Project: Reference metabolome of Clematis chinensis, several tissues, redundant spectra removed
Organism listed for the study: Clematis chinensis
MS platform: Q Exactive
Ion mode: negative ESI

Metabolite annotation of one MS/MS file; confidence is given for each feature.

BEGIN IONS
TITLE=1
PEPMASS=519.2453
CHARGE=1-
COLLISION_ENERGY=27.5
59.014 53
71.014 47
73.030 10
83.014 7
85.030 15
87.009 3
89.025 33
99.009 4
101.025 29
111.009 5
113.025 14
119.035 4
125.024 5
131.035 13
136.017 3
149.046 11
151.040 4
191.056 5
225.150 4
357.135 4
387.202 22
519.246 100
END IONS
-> The ion is C24H39O12-.

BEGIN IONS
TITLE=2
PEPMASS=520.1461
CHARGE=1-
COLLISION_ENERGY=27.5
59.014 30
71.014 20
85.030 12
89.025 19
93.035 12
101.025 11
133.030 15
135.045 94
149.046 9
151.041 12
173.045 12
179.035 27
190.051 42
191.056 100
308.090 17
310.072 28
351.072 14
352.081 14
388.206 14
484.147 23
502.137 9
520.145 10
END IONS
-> Ion C24H26NO12-, likely [M-H]- of C24H27NO12; structure open.

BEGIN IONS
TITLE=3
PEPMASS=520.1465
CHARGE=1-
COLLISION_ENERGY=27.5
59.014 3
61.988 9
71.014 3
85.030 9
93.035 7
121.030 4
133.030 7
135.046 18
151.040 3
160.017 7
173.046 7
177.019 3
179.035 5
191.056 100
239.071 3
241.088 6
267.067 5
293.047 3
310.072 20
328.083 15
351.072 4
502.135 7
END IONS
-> Ion C24H26NO12-, likely [M-H]- of C24H27NO12; structure open. Likely class: Organooxygen compounds.

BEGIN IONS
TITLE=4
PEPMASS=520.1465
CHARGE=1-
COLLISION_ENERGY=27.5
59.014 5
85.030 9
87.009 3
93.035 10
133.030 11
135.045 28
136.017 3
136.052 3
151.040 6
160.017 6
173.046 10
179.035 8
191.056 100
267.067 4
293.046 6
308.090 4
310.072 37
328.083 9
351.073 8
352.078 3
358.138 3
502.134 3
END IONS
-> Ion C24H26NO12-, likely [M-H]- of C24H27NO12; structure open. Likely class: Organooxygen compounds.

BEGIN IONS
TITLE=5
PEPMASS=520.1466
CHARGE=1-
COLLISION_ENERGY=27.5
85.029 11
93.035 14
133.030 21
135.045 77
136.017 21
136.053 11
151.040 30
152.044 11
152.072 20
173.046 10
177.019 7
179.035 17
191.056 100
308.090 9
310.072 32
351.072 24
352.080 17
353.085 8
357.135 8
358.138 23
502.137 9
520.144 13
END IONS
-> Ion C24H26NO12-, likely [M-H]- of C24H27NO12; structure open. Likely class: Organooxygen compounds.

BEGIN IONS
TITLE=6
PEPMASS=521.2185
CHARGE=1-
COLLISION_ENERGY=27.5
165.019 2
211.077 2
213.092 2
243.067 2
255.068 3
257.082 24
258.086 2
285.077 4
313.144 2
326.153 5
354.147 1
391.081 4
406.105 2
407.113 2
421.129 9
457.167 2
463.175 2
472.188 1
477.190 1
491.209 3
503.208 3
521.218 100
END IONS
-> Tentative composition C30H33O8-.

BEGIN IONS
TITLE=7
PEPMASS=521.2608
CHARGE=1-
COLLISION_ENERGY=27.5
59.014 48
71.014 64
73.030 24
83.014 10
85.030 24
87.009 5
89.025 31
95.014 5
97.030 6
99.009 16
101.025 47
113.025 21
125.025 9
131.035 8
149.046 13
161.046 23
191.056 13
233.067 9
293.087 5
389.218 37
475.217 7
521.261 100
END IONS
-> The ion is C24H41O12-.

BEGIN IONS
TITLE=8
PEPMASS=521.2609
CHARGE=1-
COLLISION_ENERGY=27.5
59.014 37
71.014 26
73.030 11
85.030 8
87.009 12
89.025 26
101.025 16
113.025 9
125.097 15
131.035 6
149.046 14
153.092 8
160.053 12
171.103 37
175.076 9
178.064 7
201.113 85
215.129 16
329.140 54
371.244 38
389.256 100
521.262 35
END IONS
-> Tentative composition C24H41O12-.
